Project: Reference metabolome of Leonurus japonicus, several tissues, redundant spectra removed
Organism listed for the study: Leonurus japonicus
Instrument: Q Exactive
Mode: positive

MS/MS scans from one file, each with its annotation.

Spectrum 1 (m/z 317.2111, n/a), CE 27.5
55.0550 8 C4H7+
57.0343 15 C3H5O+
67.0550 26 C5H7+
69.0706 12 C5H9+
79.0548 10 C6H7+
81.0341 67 C5H5O+
81.0705 34 C6H9+
83.0498 7 C5H7O+
83.0860 5 C6H11+
91.0547 21 C7H7+
93.0704 15 C7H9+
95.0496 100 C6H7O+
95.0860 20 C7H11+
105.0702 31 C8H9+
107.0860 13 C8H11+
109.0650 14 C7H9O+
109.1016 19 C8H13+
119.0858 26 C9H11+
121.0650 7 C8H9O+
121.1014 11 C9H13+
123.0442 15
123.0805 7 C8H11O+
123.1169 48 C9H15+
131.0854 8 C10H11+
133.1012 19 C10H13+
135.0803 8 C9H11O+
137.1324 9
145.0643 6
145.1013 7 C11H13+
147.1168 15 C11H15+
159.1169 7 C12H15+
161.1326 16 C12H17+
165.1274 14
205.1589 12
299.2005 18
317.2105 49 precursor
Annotation?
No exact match. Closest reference: 5-[2-(furan-3-yl)ethyl]-8-hydroxy-5,6,8a-trimethyl-3,4,4a,6,7,8-hexahydronaphthalene-1-carboxylic acid, CC1CC(O)C2(C)C(C(=O)O)=CCCC2C1(C)CCc1ccoc1 ([M+H-H2O]+ 315.1955), shifted by +2.0157 (+H2). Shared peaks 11, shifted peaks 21. That gives C20H29O3+. Treat the relationship as a lead only.

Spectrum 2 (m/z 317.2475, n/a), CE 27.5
55.0551 19 C4H7+
57.0708 7 C4H9+
67.0550 21 C5H7+
69.0707 30 C5H9+
79.0549 17 C6H7+
81.0705 26 C6H9+
83.0862 9 C6H11+
91.0548 22 C7H7+
93.0704 30 C7H9+
95.0496 6 C6H7O+
95.0860 15 C7H11+
105.0703 45 C8H9+
107.0859 25 C8H11+
109.0651 9 C7H9O+
109.1014 6 C8H13+
117.0702 6 C9H9+
119.0857 41 C9H11+
121.0650 26 C8H9O+
121.1013 9 C9H13+
123.0808 4 C8H11O+
123.1168 5 C9H15+
131.0856 11 C10H11+
133.1012 18 C10H13+
135.0805 19 C9H11O+
135.1167 9 C10H15+
145.1012 9 C11H13+
147.1167 13 C11H15+
149.1327 4 C11H17+
159.1168 7 C12H15+
161.1324 15 C12H17+
163.1118 15 C11H15O+
175.1482 8 C13H19+
177.1274 17 C12H17O+
189.1638 4 C14H21+
289.2524 16 C20H33O+ loss of CO
317.2471 100 precursor
Which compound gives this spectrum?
The ion is C21H33O2+. Estimated probability 0.99.

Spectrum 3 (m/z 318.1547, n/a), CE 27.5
53.0394 3
54.9194 2
55.0185 4
57.0343 6 C3H5O+
61.0291 10 C2H5O2+
69.0344 21 C4H5O+
73.0291 6 C3H5O2+
81.0341 6 C5H5O+
84.0451 5
85.0290 100 C4H5O2+
86.0970 45
87.0447 3
91.0396 7 C3H7O3+
97.0288 27 C5H5O2+
99.0442 5 C5H7O2+
109.0286 6 C6H5O2+
121.0650 71 C8H9O+
122.0684 3
127.0390 20 C6H7O3+
145.0495 42 C6H9O4+
156.1024 3
163.0605 8 C6H11O5+
180.0864 15 C6H14NO5+
187.0752 10 C12H11O2+
189.1241 11
205.0866 7 C12H13O3+
229.0856 2
243.1344 3
247.0959 4
265.1088 3
Which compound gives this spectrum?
The ion is C14H24NO7+. Estimated probability 1.00.

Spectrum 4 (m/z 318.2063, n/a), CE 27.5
55.0187 5 C3H3O+
55.0551 4 C4H7+
67.0550 15 C5H7+
69.0705 4 C5H9+
70.0659 3 C4H8N+
79.0549 20 C6H7+
81.0342 3 C5H5O+
81.0705 9 C6H9+
91.0548 10 C7H7+
93.0704 10 C7H9+
94.0656 10 C6H8N+
95.0496 6 C6H7O+
95.0860 5 C7H11+
96.0813 14 C6H10N+
105.0702 7 C8H9+
107.0496 7 C7H7O+
107.0858 5 C8H11+
112.0760 4 C6H10NO+
119.0860 4 C9H11+
120.0810 13 C8H10N+
121.1016 2 C9H13+
122.0603 7 C7H8NO+
136.0757 32 C8H10NO+
146.0966 3 C10H12N+
148.0756 16 C9H10NO+
149.0832 4
150.0912 3 C9H12NO+
162.0913 2 C10H12NO+
163.1116 7 C11H15O+
174.0910 3 C11H12NO+
272.2011 4 C18H26NO+ loss of CH2O2
282.1862 3 C19H24NO+ loss of 2 H2O
290.2110 3 C18H28NO2+ loss of CO
300.1956 49 C19H26NO2+ loss of H2O
301.1988 3
318.2062 100 precursor
Annotation?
The ion is C19H28NO3+. Estimated probability 1.00.

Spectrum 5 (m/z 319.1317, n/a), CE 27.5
56.0503 4
58.9958 6 C2H3S+
74.0066 4
76.0223 4
79.0548 2
81.0339 2
81.0706 4 C6H9+
85.0113 4
86.0064 26 C3H4NS+
88.0219 2
95.0860 4 C7H11+
98.0969 5 C6H12N+
101.0423 2
110.0968 3
113.0422 12 C6H9S+
116.0168 2
122.0964 4 C8H12N+
123.0803 3
129.0732 7 C7H13S+
139.0573 2
156.0841 79 C8H14NS+
198.0945 19 C10H16NOS+
213.1057 4
216.1052 100 C10H18NO2S+
217.1078 3
259.1110 43 C11H19N2O3S+ loss of C2H4O2
283.1118 2
301.1222 4 C13H21N2O4S+ loss of H2O
319.1320 31 precursor
What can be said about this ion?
C13H23N2O5S+; most likely C13H22N2O5S as [M+H]+. No structure assigned. Estimated probability 0.96.

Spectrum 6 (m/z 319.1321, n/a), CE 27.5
56.0503 5 C3H6N+
58.9959 11 C2H3S+
67.0550 5 C5H7+
70.0084 4
76.0221 6 C2H6NS+
79.0550 4 C6H7+
81.0706 10 C6H9+
85.0113 7 C4H5S+
85.0290 7 C4H5O2+
86.0065 31 C3H4NS+
88.0221 4 C3H6NS+
95.0862 8 C7H11+
98.0969 15 C6H12N+
101.0424 5 C5H9S+
102.0554 5 C4H8NO2+
110.0969 6 C7H12N+
112.0395 4 C5H6NO2+
113.0423 17 C6H9S+
116.0169 7 C4H6NOS+
122.0969 5 C8H12N+
123.0806 6 C8H11O+
129.0733 19 C7H13S+
130.0502 12 C5H8NO3+
139.0577 4
143.0277 4 C5H7N2OS+
145.0607 4
156.0842 87 C8H14NS+
156.1019 12 C8H14NO2+
162.0220 4 C5H8NO3S+
189.0325 7 C6H9N2O3S+
190.1226 4
198.0947 18 C10H16NOS+
216.0697 5 C9H14NO3S+
216.1053 100 C10H18NO2S+
259.1111 91 C11H19N2O3S+ loss of C2H4O2
319.1320 85 precursor
What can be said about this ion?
C13H23N2O5S+; most likely C13H22N2O5S as [M+H]+. No structure assigned. Likely class: Carboxylic acids and derivatives. Estimated probability 0.95.

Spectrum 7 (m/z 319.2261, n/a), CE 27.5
55.0186 29 C3H3O+
55.0550 34 C4H7+
67.0550 25 C5H7+
79.0549 31 C6H7+
81.0705 100 C6H9+
91.0547 25 C7H7+
93.0703 39 C7H9+
95.0496 23 C6H7O+
95.0860 42 C7H11+
105.0702 60 C8H9+
107.0858 46 C8H11+
119.0857 49 C9H11+
121.0649 22 C8H9O+
121.1014 29 C9H13+
131.0857 39 C10H11+
133.1007 30 C10H13+
134.0725 30 C9H10O+•
143.0858 24 C11H11+
145.1012 41 C11H13+
147.0803 49 C10H11O+
147.1165 36 C11H15+
157.1013 27 C12H13+
159.1167 45 C12H15+
161.1326 43 C12H17+
171.1170 22 C13H15+
173.1327 43 C13H17+
189.1272 93 C13H17O+
197.1322 26
199.1480 22 C15H19+
207.1379 25 C13H19O2+
215.1434 27 C15H19O+
253.1949 39 C19H25+ loss of CH6O3
271.2054 89 C19H27O+ loss of CH4O2
289.2162 30 C19H29O2+ loss of CH2O
301.2158 44 C20H29O2+ loss of H2O
319.2263 57 precursor
Identity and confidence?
Formula only (level 4): ion C20H31O3+; adduct uncertain.

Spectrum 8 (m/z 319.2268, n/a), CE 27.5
55.0551 11 C4H7+
57.0343 8 C3H5O+
57.0707 10 C4H9+
67.0550 10 C5H7+
69.0707 55 C5H9+
79.0549 20 C6H7+
81.0705 15 C6H9+
83.0863 9 C6H11+
88.0764 9
93.0704 14 C7H9+
95.0860 20 C7H11+
97.0653 39 C6H9O+
105.0703 13 C8H9+
107.0860 18 C8H11+
109.1014 12 C8H13+
119.0861 16 C9H11+
121.1015 21 C9H13+
123.0805 10 C8H11O+
123.1173 20 C9H15+
133.1013 13 C10H13+
135.0807 11 C9H11O+
145.1013 11 C11H13+
147.1167 11 C11H15+
159.1168 12 C12H15+
161.1326 9 C12H17+
171.1174 10 C13H15+
173.1324 9 C13H17+
187.1118 8 C13H15O+
199.1481 15 C15H19+
201.1638 10 C15H21+
203.1432 9 C14H19O+
205.1597 14 C14H21O+
257.1903 14 C18H25O+ loss of C2H6O2
275.2003 10 C18H27O2+ loss of C2H4O
301.2159 21 C20H29O2+ loss of H2O
319.2265 100 precursor
Best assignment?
The ion is C20H31O3+. Estimated probability 0.99.

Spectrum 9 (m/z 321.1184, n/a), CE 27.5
151.0240 23 C4H7O6+
169.0346 100 C4H9O7+
170.0349 3
193.0710 33 C7H13O6+
195.0503 8 C6H11O7+
233.0661 3
279.0711 2
Which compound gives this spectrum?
The ion is best explained as C13H21O9+.

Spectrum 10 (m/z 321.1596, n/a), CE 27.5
91.0546 2
115.0542 3
117.0701 4 C9H9+
118.0653 56 C8H8N+
119.0742 4
134.0964 100 C9H12N+
135.0999 3
142.0651 5 C10H8N+
143.0725 5
144.0807 23 C10H10N+
146.0599 97 C9H8NO+
147.0635 3
170.0597 7 C11H8NO+
188.0705 97 C11H10NO2+
189.0742 4
192.1015 3
321.1590 9 precursor
Annotation?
The ion is C20H21N2O2+. Estimated probability 0.99.

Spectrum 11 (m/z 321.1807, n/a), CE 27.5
86.0970 100 C5H12N+
87.1004 2
103.0547 5 C8H7+
120.0810 100 C8H10N+
121.0843 2
128.1071 43 C7H14NO+
131.0492 3
149.0600 2
156.1019 12 C8H14NO2+
161.0959 2
166.0863 54 C9H12NO2+
Which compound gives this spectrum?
The ion is C17H25N2O4+. Estimated probability 1.00.

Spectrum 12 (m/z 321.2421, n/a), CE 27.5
55.0550 5 C4H7+
67.0551 6 C5H7+
69.0706 8 C5H9+
79.0549 28 C6H7+
81.0705 100 C6H9+
83.0861 5 C6H11+
85.0654 8 C5H9O+
93.0704 5 C7H9+
95.0860 7 C7H11+
97.0652 9 C6H9O+
99.0808 11 C6H11O+
105.0701 4
107.0859 7 C8H11+
109.0651 6 C7H9O+
109.1013 4 C8H13+
119.0858 5 C9H11+
121.1014 7 C9H13+
123.1170 13 C9H15+
125.0962 4 C8H13O+
127.0757 4 C7H11O2+
133.1015 4
135.1168 3
145.1012 3
147.1167 3
159.1166 3
161.1324 2
177.1640 4 C13H21+
187.1484 2
203.1430 4 C14H19O+
205.1586 4 C14H21O+
215.1431 10
217.1588 3
233.1535 10 C15H21O2+ loss of C5H12O
285.2213 9 C20H29O+ loss of 2 H2O
303.2317 25 C20H31O2+ loss of H2O
321.2421 55 precursor
Which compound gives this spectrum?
C20H33O3+; most likely C20H32O3 as [M+H]+. No structure assigned. Estimated probability 0.84.

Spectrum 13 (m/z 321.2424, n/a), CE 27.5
55.0551 16 C4H7+
67.0550 23 C5H7+
69.0343 16 C4H5O+
69.0706 26 C5H9+
79.0549 30 C6H7+
81.0705 100 C6H9+
85.0654 33 C5H9O+
91.0548 17 C7H7+
93.0704 45 C7H9+
95.0860 52 C7H11+
97.0653 35 C6H9O+
105.0703 38 C8H9+
107.0859 53 C8H11+
109.0651 22 C7H9O+
109.1015 47 C8H13+
119.0858 58 C9H11+
121.1014 54 C9H13+
123.1171 34 C9H15+
133.1012 72 C10H13+
135.1169 46 C10H15+
137.0961 20 C9H13O+
139.1117 30 C9H15O+
145.1012 18 C11H13+
147.1169 50 C11H15+
151.1117 45 C10H15O+
159.1165 18 C12H15+
161.1326 17 C12H17+
165.1275 73 C11H17O+
169.1224 20 C10H17O2+
175.1480 29 C13H19+
177.1640 18 C13H21+
193.1588 98 C13H21O+
221.1536 27 C14H21O2+
285.2211 17 C20H29O+ loss of 2 H2O
291.2318 22 C19H31O2+ loss of CH2O
303.2317 35 C20H31O2+ loss of H2O
What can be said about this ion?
The ion is C20H33O3+. Estimated probability 1.00.

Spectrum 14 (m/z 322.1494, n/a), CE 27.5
55.0186 8 C3H3O+
55.0550 6 C4H7+
57.0343 12 C3H5O+
69.0342 11 C4H5O+
69.0706 6 C5H9+
69.0875 25
79.0547 31 C6H7+
81.0705 49 C6H9+
91.0546 16 C7H7+
93.0704 10 C7H9+
95.0131 13 C5H3O2+
95.0498 11 C6H7O+
97.0652 21 C6H9O+
107.0494 8 C7H7O+
109.0653 25 C7H9O+
119.0860 9 C9H11+
137.0599 8 C8H9O2+
139.0391 12 C7H7O3+
141.0185 6 C6H5O4+
145.0285 9 C9H5O2+
147.0804 12 C10H11O+
149.0598 6 C9H9O2+
155.0705 7 C8H11O3+
163.0752 11 C10H11O2+
165.0908 25 C10H13O2+
175.0752 7 C11H11O2+
177.0548 13 C10H9O3+
181.0854 9 C10H13O3+
183.1016 6 C10H15O3+
193.0859 23 C11H13O3+
199.0966 20 C10H15O4+
209.0802 15 C11H13O4+
211.0963 15 C11H15O4+
227.0918 8 C11H15O5+ loss of C2H9NO3
237.0761 6 C12H13O5+ loss of CH11NO3
255.0861 100 C12H15O6+ loss of CH9NO2
Which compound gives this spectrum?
C13H24NO8+; most likely C13H20O8 as [M+NH4]+. No structure assigned. Estimated probability 0.98.

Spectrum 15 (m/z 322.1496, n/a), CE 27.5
55.0187 7 C3H3O+
67.0550 8 C5H7+
69.0342 11 C4H5O+
79.0549 27 C6H7+
81.0705 33 C6H9+
85.0290 8 C4H5O2+
91.0547 18 C7H7+
93.0703 12 C7H9+
95.0135 14 C5H3O2+
95.0497 11 C6H7O+
97.0652 26 C6H9O+
107.0497 8 C7H7O+
109.0652 15 C7H9O+
117.0701 7 C9H9+
119.0495 9 C8H7O+
119.0855 11 C9H11+
121.0652 7 C8H9O+
126.0106 9
137.0602 9 C8H9O2+
139.0392 9 C7H7O3+
147.0443 12 C9H7O2+
147.0804 8 C10H11O+
149.0596 7 C9H9O2+
157.0110 9
163.0756 12 C10H11O2+
165.0909 24 C10H13O2+
177.0547 8 C10H9O3+
181.0853 11 C10H13O3+
183.1020 8 C10H15O3+
193.0860 24 C11H13O3+
197.0446 8
209.0813 8 C11H13O4+
211.0961 23 C11H15O4+
237.0759 8 C12H13O5+ loss of CH11NO3
255.0863 100 C12H15O6+ loss of CH9NO2
273.0970 14 C12H17O7+ loss of CH7NO
Annotation?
C13H24NO8+; most likely C13H20O8 as [M+NH4]+. No structure assigned. Estimated probability 0.98.

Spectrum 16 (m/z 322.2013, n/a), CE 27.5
55.0187 3
55.0550 3 C4H7+
69.0706 12 C5H9+
79.0549 8 C6H7+
81.0706 4 C6H9+
83.0498 3 C5H7O+
86.0970 100 C5H12N+
91.0547 15 C7H7+
93.0704 10 C7H9+
95.0495 4 C6H7O+
105.0702 21 C8H9+
107.0497 4 C7H7O+
107.0858 11 C8H11+
117.0701 19 C9H9+
119.0857 6 C9H11+
121.0649 4 C8H9O+
121.1015 5 C9H13+
128.1068 3 C7H14NO+
129.0700 5 C10H9+
130.0778 6
131.0855 46 C10H11+
132.1018 31 C6H14NO2+
135.0806 3
145.0283 3
145.1011 41 C11H13+
147.0801 5 C10H11O+
147.1168 8 C11H15+
149.0960 29 C10H13O+
163.1116 9 C11H15O+
173.0960 10 C12H13O+
177.0544 5
191.1065 18 C12H15O2+
258.1848 14 C17H24NO+ loss of CH2O2 + H2O
276.1955 24 C17H26NO2+ loss of CH2O2
304.1907 9 C18H26NO3+ loss of H2O
322.2032 11 precursor
Identity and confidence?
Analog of JA-L-Ile (CCC=CCC1C(=O)CCC1CC(=O)NC(C(=O)O)C(C)CC); mass difference -2.0157, -H2. 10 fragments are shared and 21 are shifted. So [M+H]+ of C18H27NO4. The formula is firmer than the structure.

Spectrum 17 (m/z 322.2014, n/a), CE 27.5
55.0550 4 C4H7+
67.0550 4 C5H7+
69.0706 11 C5H9+
79.0550 8 C6H7+
81.0704 4 C6H9+
83.0497 4 C5H7O+
86.0970 100 C5H12N+
91.0548 16 C7H7+
93.0704 11 C7H9+
95.0497 5 C6H7O+
105.0702 21 C8H9+
107.0495 4 C7H7O+
107.0859 13 C8H11+
109.0649 3 C7H9O+
117.0702 18 C9H9+
119.0855 7 C9H11+
121.1018 5 C9H13+
129.0700 6 C10H9+
130.0779 7
131.0856 46 C10H11+
132.1019 30 C6H14NO2+
135.0804 4
145.0283 5
145.1012 43 C11H13+
147.0806 5 C10H11O+
147.1168 7 C11H15+
149.0961 30 C10H13O+
163.1117 9 C11H15O+
173.0963 9 C12H13O+
177.0545 4
191.1066 19 C12H15O2+
206.1544 4
258.1855 12 C17H24NO+ loss of CH2O2 + H2O
276.1958 28 C17H26NO2+ loss of CH2O2
304.1904 7 C18H26NO3+ loss of H2O
322.2042 11 precursor
Annotation?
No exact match. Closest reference: JA-L-Ile, CCC=CCC1C(=O)CCC1CC(=O)NC(C(=O)O)C(C)CC ([M+H]+ 324.2169), shifted by -2.0157 (-H2). (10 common, 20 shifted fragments) Ion C18H28NO4+, neutral C18H27NO4. The scaffold is a hypothesis.

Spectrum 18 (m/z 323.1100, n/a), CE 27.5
71.9641 1
79.0547 2 C6H7+
81.0702 2 C6H9+
91.0547 2 C7H7+
93.0703 7 C7H9+
95.0496 1 C6H7O+
95.0856 1 C7H11+
97.0653 1 C6H9O+
105.0700 1 C8H9+
109.0658 1
111.0055 1 C3H4NaO3+
111.0554 1
118.1474 1
119.0854 1
121.1014 2 C9H13+
123.0810 1 C8H11O+
138.9994 1
145.0286 1 C9H5O2+
157.0108 21 C4H6NaO5+
166.0939 1
177.0542 2 C10H9O3+
189.0889 4 C10H14NaO2+
203.0870 1
207.0991 23 C10H16NaO3+
248.0811 1
256.0897 2
260.1661 2
263.1063 1
291.1021 2
303.7114 1
305.0993 25 C14H18NaO6+ loss of H2O
306.1037 1
323.1097 100 precursor
What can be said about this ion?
C14H20NaO7+; most likely C14H20O7 as [M+Na]+. No structure assigned. Estimated probability 0.98.
